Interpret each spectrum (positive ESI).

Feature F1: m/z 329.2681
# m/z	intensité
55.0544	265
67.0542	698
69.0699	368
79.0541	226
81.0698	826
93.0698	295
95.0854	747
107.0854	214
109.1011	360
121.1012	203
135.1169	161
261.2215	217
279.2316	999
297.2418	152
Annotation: C19H37O4+; most likely C19H36O4 as [M+H]+. No structure assigned. (p = 0.87). Eluted at 6.1 min.
Peaks: 297.2418: C18H33O3+; 279.2316: C18H31O2+; 261.2215: C18H29O+; 135.1169: C10H15+; 121.1012: C9H13+; 109.1011: C8H13+; 107.0854: C8H11+; 95.0854: C7H11+; 93.0698: C7H9+; 81.0698: C6H9+; 79.0541: C6H7+; 69.0699: C5H9+; 67.0542: C5H7+; 55.0544: C4H7+

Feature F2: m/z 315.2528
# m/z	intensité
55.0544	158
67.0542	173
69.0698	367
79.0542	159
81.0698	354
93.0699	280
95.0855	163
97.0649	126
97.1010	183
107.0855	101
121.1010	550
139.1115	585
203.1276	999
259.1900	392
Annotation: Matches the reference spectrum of Dibutyl sebacate. Formula C18H34O4, ion [M+H]+, structure CCCCOC(=O)CCCCCCCCC(=O)OCCCC. Eluted at 6.2 min.
Peaks: 259.1900: C14H27O4+ from *OC(=O)CCCCCCCCC(=O)OCCCC; 203.1276: C10H19O4+; 139.1115: C9H15O+; 121.1010: C9H13+; 107.0855: C8H11+; 97.1010: C7H13+; 97.0649: C6H9O+; 95.0855: C7H11+; 93.0699: C7H9+; 81.0698: C6H9+; 79.0542: C6H7+; 69.0698: C5H9+; 67.0542: C5H7+; 55.0544: C4H7+

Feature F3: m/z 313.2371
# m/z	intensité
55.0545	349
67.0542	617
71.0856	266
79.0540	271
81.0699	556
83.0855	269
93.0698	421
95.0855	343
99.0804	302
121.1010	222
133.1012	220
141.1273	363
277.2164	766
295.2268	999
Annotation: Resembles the [M+H-H2O]+ spectrum of 8-hydroxy-8-(3-octyloxiran-2-yl)octanoic acid (CCCCCCCCC1OC1C(O)CCCCCCC(=O)O, m/z 297.2424); the precursor differs by +O. (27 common, 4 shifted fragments) Ion formula C18H33O4+. Most simply an extra oxygen (hydroxylated or oxidized form), position undetermined. The formula is firmer than the structure. Eluted at 6.2 min.
Peaks: 295.2268: C18H31O3+; 277.2164: C18H29O2+; 141.1273: C9H17O+; 121.1010: C9H13+; 99.0804: C6H11O+; 95.0855: C7H11+; 93.0698: C7H9+; 83.0855: C6H11+; 81.0699: C6H9+; 79.0540: C6H7+; 71.0856: C5H11+; 67.0542: C5H7+; 55.0545: C4H7+

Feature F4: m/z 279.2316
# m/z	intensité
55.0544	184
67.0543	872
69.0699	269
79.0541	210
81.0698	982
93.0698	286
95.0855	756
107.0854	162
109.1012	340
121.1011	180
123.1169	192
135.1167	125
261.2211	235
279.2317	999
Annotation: Ion formula C18H31O2+; adduct and structure open. Likely class: Fatty Acyls. Possibly formed in the source. (p = 1.00). Eluted at 6.2 min.
Peaks: 279.2317: C18H31O2+ precursor; 261.2211: C18H29O+; 135.1167: C10H15+; 123.1169: C9H15+; 121.1011: C9H13+; 109.1012: C8H13+; 107.0854: C8H11+; 95.0855: C7H11+; 93.0698: C7H9+; 81.0698: C6H9+; 79.0541: C6H7+; 69.0699: C5H9+; 67.0543: C5H7+; 55.0544: C4H7+

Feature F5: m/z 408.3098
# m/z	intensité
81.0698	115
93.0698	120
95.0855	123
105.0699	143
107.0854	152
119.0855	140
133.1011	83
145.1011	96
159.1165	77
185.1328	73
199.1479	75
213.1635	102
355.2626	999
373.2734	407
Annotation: Ion formula C24H42NO4+; adduct and structure open. Likely class: Steroids and steroid derivatives. (p = 1.00). Eluted at 6.2 min.
Peaks: 373.2734: C24H37O3+; 355.2626: C24H35O2+; 213.1635: C16H21+; 199.1479: C15H19+; 185.1328: C14H17+; 159.1165: C12H15+; 145.1011: C11H13+; 133.1011: C10H13+; 119.0855: C9H11+; 107.0854: C8H11+; 105.0699: C8H9+; 95.0855: C7H11+; 93.0698: C7H9+; 81.0698: C6H9+
Structure candidates for C24H38O4 [M+NH4]+, most likely first: Apocholic acid, CC(CCC(=O)O)C1CCC2=C3CCC4CC(O)CCC4(C)C3CC(O)C21C 0.37; 7alpha-hydroxy-3-oxo-5beta-cholan-24-oate, CC(CCC(=O)O)C1CCC2C3C(O)CC4CC(=O)CCC4(C)C3CCC12C 0.07; none of these 0.56

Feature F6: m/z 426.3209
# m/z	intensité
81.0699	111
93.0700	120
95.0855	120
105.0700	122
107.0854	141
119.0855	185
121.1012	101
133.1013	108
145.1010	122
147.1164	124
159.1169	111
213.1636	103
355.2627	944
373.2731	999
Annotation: cholic acid, C24H40O5, [M+NH4]+, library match (level 2). SMILES CC(CCC(=O)O)C1CCC2C3C(O)CC4CC(O)CCC4(C)C3CC(O)C12C Stereochemistry is not determined. Compound class: Lipids and lipid-like molecules / Steroids and steroid derivatives. Eluted at 6.2 min.
Peaks: 373.2731: C24H37O3+; 355.2627: C24H35O2+; 213.1636: C16H21+; 159.1169: C12H15+; 147.1164: C11H15+; 145.1010: C11H13+; 133.1013: C10H13+; 121.1012: C9H13+; 119.0855: C9H11+; 107.0854: C8H11+; 105.0700: C8H9+; 95.0855: C7H11+; 93.0700: C7H9+; 81.0699: C6H9+

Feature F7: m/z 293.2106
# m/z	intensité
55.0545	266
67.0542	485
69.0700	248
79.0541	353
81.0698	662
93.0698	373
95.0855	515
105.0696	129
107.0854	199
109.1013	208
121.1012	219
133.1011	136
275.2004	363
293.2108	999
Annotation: Ion formula C18H29O3+; adduct and structure open. Likely class: Fatty Acyls. (p = 1.00). Eluted at 6.2 min.
Peaks: 293.2108: C18H29O3+ precursor; 275.2004: C18H27O2+; 133.1011: C10H13+; 121.1012: C9H13+; 109.1013: C8H13+; 107.0854: C8H11+; 105.0696: C8H9+; 95.0855: C7H11+; 93.0698: C7H9+; 81.0698: C6H9+; 79.0541: C6H7+; 69.0700: C5H9+; 67.0542: C5H7+; 55.0545: C4H7+

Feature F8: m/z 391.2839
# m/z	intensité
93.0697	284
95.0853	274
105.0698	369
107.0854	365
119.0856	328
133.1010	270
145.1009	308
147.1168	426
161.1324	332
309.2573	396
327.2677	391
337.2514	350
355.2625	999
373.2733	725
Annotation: Ion formula C24H39O4+; adduct and structure open. Likely class: Steroids and steroid derivatives. (p = 1.00). Eluted at 6.2 min.
Peaks: 373.2733: C24H37O3+; 355.2625: C24H35O2+; 337.2514: C24H33O+; 327.2677: C23H35O+; 309.2573: C23H33+; 161.1324: C12H17+; 147.1168: C11H15+; 145.1009: C11H13+; 133.1010: C10H13+; 119.0856: C9H11+; 107.0854: C8H11+; 105.0698: C8H9+; 95.0853: C7H11+; 93.0697: C7H9+

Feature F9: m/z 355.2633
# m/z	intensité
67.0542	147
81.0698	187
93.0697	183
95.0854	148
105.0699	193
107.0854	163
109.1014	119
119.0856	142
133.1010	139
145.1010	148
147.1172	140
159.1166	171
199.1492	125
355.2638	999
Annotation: The ion is best explained as C24H35O2+. Possibly an in-source product of F5. Eluted at 6.2 min.
Peaks: 355.2638: C24H35O2+ precursor; 159.1166: C12H15+; 147.1172: C11H15+; 145.1010: C11H13+; 133.1010: C10H13+; 119.0856: C9H11+; 109.1014: C8H13+; 107.0854: C8H11+; 105.0699: C8H9+; 95.0854: C7H11+; 93.0697: C7H9+; 81.0698: C6H9+; 67.0542: C5H7+

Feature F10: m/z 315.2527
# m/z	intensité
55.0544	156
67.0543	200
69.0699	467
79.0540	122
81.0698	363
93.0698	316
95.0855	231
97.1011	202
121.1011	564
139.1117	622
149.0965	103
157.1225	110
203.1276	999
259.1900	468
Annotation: C18H34O4, seen as [M+H]+. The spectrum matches Dibutyl sebacate, CCCCOC(=O)CCCCCCCCC(=O)OCCCC (MSI level 2). Eluted at 6.2 min.
Peaks: 259.1900: C14H27O4+ from *OC(=O)CCCCCCCCC(=O)OCCCC; 203.1276: C10H19O4+; 157.1225: C9H17O2+ from *CCCCC(=O)OCCCC; 149.0965: C10H13O+; 139.1117: C9H15O+; 121.1011: C9H13+; 97.1011: C7H13+; 95.0855: C7H11+; 93.0698: C7H9+; 81.0698: C6H9+; 79.0540: C6H7+; 69.0699: C5H9+; 67.0543: C5H7+; 55.0544: C4H7+

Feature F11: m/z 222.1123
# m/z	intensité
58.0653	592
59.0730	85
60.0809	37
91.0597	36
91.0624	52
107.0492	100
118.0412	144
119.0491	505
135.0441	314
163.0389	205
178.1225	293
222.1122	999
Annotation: Ion formula C12H16NO3+; adduct and structure open. (p = 1.00). Eluted at 6.2 min.
Peaks: 222.1122: C12H16NO3+ precursor; 178.1225: C11H16NO+; 163.0389: C9H7O3+; 135.0441: C8H7O2+; 119.0491: C8H7O+; 118.0412: C8H6O+•; 107.0492: C7H7O+; 60.0809: C3H10N+; 58.0653: C3H8N+

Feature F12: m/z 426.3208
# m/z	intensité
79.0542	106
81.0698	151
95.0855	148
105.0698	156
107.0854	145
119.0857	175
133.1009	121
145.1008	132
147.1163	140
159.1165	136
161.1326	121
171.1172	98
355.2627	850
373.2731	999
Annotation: [M+NH4]+, C24H40O5, CC(CCC(=O)O)C1CCC2C3C(O)CC4CC(O)CCC4(C)C3CC(O)C12C, cholic acid [level 2]. Compound class: Lipids and lipid-like molecules > Steroids and steroid derivatives. Eluted at 6.2 min.
Peaks: 373.2731: C24H37O3+; 355.2627: C24H35O2+; 171.1172: C13H15+; 161.1326: C12H17+; 159.1165: C12H15+; 147.1163: C11H15+; 145.1008: C11H13+; 133.1009: C10H13+; 119.0857: C9H11+; 107.0854: C8H11+; 105.0698: C8H9+; 95.0855: C7H11+; 81.0698: C6H9+; 79.0542: C6H7+

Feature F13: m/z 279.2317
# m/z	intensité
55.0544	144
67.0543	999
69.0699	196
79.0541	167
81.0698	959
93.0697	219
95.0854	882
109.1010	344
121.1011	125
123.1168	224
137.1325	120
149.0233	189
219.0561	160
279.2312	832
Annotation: Ion formula C18H31O2+; adduct and structure open. (p = 1.00). Eluted at 6.2 min.
Peaks: 279.2312: C18H31O2+ precursor; 137.1325: C10H17+; 123.1168: C9H15+; 121.1011: C9H13+; 109.1010: C8H13+; 95.0854: C7H11+; 93.0697: C7H9+; 81.0698: C6H9+; 79.0541: C6H7+; 69.0699: C5H9+; 67.0543: C5H7+; 55.0544: C4H7+

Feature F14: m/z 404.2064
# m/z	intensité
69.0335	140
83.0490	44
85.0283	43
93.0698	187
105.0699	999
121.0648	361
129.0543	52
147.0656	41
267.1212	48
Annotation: C22H30NO6+; most likely C22H26O6 as [M+NH4]+. No structure assigned. (p = 0.97). Eluted at 6.2 min.
Peaks: 147.0656: C6H11O4+; 129.0543: C6H9O3+; 121.0648: C8H9O+; 105.0699: C8H9+; 93.0698: C7H9+; 85.0283: C4H5O2+; 83.0490: C5H7O+; 69.0335: C4H5O+
Structure candidates for C22H26O6 [M+NH4]+, most likely first: Cc1ccc(C2OC3COC(c4ccc(C)cc4)OC3C(C(O)CO)O2)cc1 0.47; Cc1ccc(C2OCC(C(O)C(O)C3COC(c4ccc(C)cc4)O3)O2)cc1 0.09; Cc1ccccc1C1OC2COC(c3ccccc3C)OC2C(C(O)CO)O1 0.04; Cc1ccc(C2OCC(C3OC(c4ccc(C)cc4)OC3C(O)CO)O2)cc1 0.03; none of these 0.37

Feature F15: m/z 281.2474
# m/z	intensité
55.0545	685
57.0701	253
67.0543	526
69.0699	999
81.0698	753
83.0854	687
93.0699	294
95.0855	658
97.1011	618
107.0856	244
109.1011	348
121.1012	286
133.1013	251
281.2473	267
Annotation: Ion formula C18H33O2+; adduct and structure open. Likely class: Fatty Acyls. (p = 1.00). Eluted at 6.2 min.
Peaks: 281.2473: C18H33O2+ precursor; 133.1013: C10H13+; 121.1012: C9H13+; 109.1011: C8H13+; 107.0856: C8H11+; 97.1011: C7H13+; 95.0855: C7H11+; 93.0699: C7H9+; 83.0854: C6H11+; 81.0698: C6H9+; 69.0699: C5H9+; 67.0543: C5H7+; 57.0701: C4H9+; 55.0545: C4H7+

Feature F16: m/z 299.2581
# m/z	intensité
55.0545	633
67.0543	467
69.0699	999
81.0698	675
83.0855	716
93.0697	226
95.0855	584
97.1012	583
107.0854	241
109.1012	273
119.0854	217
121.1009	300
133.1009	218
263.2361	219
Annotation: Ion formula C18H35O3+; adduct and structure open. (p = 1.00). Eluted at 6.2 min.
Peaks: 263.2361: C18H31O+; 133.1009: C10H13+; 121.1009: C9H13+; 119.0854: C9H11+; 109.1012: C8H13+; 107.0854: C8H11+; 97.1012: C7H13+; 95.0855: C7H11+; 93.0697: C7H9+; 83.0855: C6H11+; 81.0698: C6H9+; 69.0699: C5H9+; 67.0543: C5H7+; 55.0545: C4H7+

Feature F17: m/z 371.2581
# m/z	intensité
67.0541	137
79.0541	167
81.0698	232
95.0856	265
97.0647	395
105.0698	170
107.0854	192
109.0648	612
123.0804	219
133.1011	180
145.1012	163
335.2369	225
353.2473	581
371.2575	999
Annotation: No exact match. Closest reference: 4-Androsten-11beta-ol-3,17-dione, CC12CC(O)C3C(CC=C4CC(=O)CCC43C)C1CCC2=O ([M+H]+ 303.1955), shifted by +68.0626 (+C5H8). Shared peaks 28, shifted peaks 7. Likely C24H34O3, observed as [M+H]+. Treat the relationship as a lead only. Eluted at 6.3 min.
Peaks: 371.2575: C24H35O3+ precursor; 145.1012: C11H13+; 133.1011: C10H13+; 123.0804: C8H11O+; 109.0648: C7H9O+; 107.0854: C8H11+; 105.0698: C8H9+; 97.0647: C6H9O+; 95.0856: C7H11+; 81.0698: C6H9+; 79.0541: C6H7+; 67.0541: C5H7+

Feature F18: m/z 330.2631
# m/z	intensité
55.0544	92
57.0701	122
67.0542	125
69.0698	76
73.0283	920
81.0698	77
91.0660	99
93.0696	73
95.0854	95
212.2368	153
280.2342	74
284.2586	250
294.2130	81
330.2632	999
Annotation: Ion formula C18H36NO4+; adduct and structure open. (p = 0.99). Eluted at 6.3 min.
Peaks: 330.2632: C18H36NO4+ precursor; 284.2586: C17H34NO2+; 212.2368: C14H30N+; 95.0854: C7H11+; 93.0696: C7H9+; 81.0698: C6H9+; 73.0283: C3H5O2+; 69.0698: C5H9+; 67.0542: C5H7+; 57.0701: C4H9+; 55.0544: C4H7+

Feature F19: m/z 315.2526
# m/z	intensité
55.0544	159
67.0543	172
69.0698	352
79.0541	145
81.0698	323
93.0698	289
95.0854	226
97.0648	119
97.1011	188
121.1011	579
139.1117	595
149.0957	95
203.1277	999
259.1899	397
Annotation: Dibutyl sebacate, C18H34O4, [M+H]+, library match (level 2). SMILES C(C)CCOC(=O)CCCCCCCCC(=O)OCCCC. Compound class: Lipids and lipid-like molecules / Fatty Acyls. Eluted at 6.3 min.
Peaks: 259.1899: C14H27O4+ from *OC(=O)CCCCCCCCC(=O)OCCCC; 203.1277: C10H19O4+; 149.0957: C10H13O+; 139.1117: C9H15O+; 121.1011: C9H13+; 97.1011: C7H13+; 97.0648: C6H9O+; 95.0854: C7H11+; 93.0698: C7H9+; 81.0698: C6H9+; 79.0541: C6H7+; 69.0698: C5H9+; 67.0543: C5H7+; 55.0544: C4H7+

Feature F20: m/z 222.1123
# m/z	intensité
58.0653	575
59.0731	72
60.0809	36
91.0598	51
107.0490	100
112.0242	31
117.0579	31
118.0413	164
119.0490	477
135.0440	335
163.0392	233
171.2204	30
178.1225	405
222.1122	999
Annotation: Ion formula C12H16NO3+; adduct and structure open. (p = 1.00). Eluted at 6.3 min.
Peaks: 222.1122: C12H16NO3+ precursor; 178.1225: C11H16NO+; 163.0392: C9H7O3+; 135.0440: C8H7O2+; 119.0490: C8H7O+; 118.0413: C8H6O+•; 107.0490: C7H7O+; 60.0809: C3H10N+; 58.0653: C3H8N+

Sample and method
Organism or sample type: Mus musculus
Instrument: Q Exactive
Run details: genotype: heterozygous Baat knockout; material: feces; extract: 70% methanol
Title: BAAT knockout mouse metabolome
Tags: Mouse, bile acid, BAAT
Accession: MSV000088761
